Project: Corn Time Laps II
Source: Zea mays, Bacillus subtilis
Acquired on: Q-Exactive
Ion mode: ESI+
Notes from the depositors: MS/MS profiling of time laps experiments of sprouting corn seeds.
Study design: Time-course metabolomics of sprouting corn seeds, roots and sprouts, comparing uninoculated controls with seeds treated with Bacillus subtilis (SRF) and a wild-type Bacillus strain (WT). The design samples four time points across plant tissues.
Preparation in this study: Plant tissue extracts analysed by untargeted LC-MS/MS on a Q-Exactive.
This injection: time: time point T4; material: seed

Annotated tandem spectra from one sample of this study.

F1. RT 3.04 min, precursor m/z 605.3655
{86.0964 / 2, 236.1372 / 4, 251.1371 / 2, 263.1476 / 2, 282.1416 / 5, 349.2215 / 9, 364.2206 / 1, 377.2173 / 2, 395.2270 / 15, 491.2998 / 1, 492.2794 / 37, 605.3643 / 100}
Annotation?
Likely formula C28H50N6O7 ([M+Na]+, ion C28H50N6NaO7+). Another ion of the same compound would help confirm this.
Fragment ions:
- 605.3643 = precursor
- 251.1371 = C11H20N2NaO3+
- 236.1372 = C10H19N3NaO2+
- 86.0964 = C5H12N+

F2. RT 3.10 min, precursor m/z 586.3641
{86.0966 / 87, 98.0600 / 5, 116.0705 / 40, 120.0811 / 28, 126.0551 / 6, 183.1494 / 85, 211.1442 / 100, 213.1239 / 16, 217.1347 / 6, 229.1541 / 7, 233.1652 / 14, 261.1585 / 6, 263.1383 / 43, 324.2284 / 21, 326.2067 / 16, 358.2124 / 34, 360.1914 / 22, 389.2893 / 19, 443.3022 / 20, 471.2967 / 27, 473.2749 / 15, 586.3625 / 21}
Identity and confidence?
Likely formula C31H47N5O6 ([M+H]+, ion C31H48N5O6+). Class: Polypeptides.
Fragment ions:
- 586.3625 = precursor
- 473.2749 = C25H37N4O5+
- 471.2967 = C26H39N4O4+
- 443.3022 = C25H39N4O3+
- 360.1914 = C19H26N3O4+
- 358.2124 = C20H28N3O3+
- 326.2067 = C16H28N3O4+
- 324.2284 = C17H30N3O3+
- 263.1383 = C14H19N2O3+
- 233.1652 = C14H21N2O+
- 229.1541 = C11H21N2O3+
- 217.1347 = C13H17N2O+
- 213.1239 = C10H17N2O3+
- 211.1442 = C11H19N2O2+
- 183.1494 = C10H19N2O+
- 126.0551 = C6H8NO2+
- 120.0811 = C8H10N+
- 116.0705 = C5H10NO2+
- 98.0600 = C5H8NO+
- 86.0966 = C5H12N+

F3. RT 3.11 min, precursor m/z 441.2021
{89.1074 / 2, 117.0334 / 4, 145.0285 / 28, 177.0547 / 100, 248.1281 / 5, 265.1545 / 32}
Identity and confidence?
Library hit: Diferuloyl putrescine; C24H28N2O6; [M+H]+; COc1cc(C=CC(=O)NCCCCNC(=O)C=Cc2ccc(O)c(OC)c2)ccc1O. A positional isomer or stereoisomer could give the same spectrum.
Fragment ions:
- 265.1545 = C14H21N2O3+ (piece *NCCCCNC(=O)C=Cc1ccc(O)c(OC)c1)
- 248.1281 = C14H18NO3+ (piece *CCCCNC(=O)C=Cc1ccc(O)c(OC)c1)
- 177.0547 = C10H9O3+ feruloyl acylium
- 145.0285 = C9H5O2+
- 117.0334 = C8H5O+

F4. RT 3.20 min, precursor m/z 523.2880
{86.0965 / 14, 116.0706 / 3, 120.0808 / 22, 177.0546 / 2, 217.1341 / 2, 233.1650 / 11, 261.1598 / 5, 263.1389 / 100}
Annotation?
Ion formula C29H39N4O5+; adduct and structure open.
Fragment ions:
- 263.1389 = C14H19N2O3+
- 261.1598 = C15H21N2O2+
- 233.1650 = C14H21N2O+
- 120.0808 = C8H10N+
- 86.0965 = C5H12N+

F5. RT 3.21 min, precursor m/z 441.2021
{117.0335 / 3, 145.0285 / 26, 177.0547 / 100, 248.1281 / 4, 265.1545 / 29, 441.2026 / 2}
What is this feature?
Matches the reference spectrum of Diferuloyl putrescine. Formula C24H28N2O6, ion [M+H]+, structure COc1cc(C=CC(=O)NCCCCNC(=O)C=Cc2ccc(O)c(OC)c2)ccc1O. A positional isomer or stereoisomer could give the same spectrum. (Benzenoids > Phenols).
Fragment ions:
- 441.2026 = precursor
- 265.1545 = C14H21N2O3+ (piece *NCCCCNC(=O)C=Cc1ccc(O)c(OC)c1)
- 248.1281 = C14H18NO3+ (piece *CCCCNC(=O)C=Cc1ccc(O)c(OC)c1)
- 177.0547 = C10H9O3+ feruloyl acylium
- 145.0285 = C9H5O2+
- 117.0335 = C8H5O+
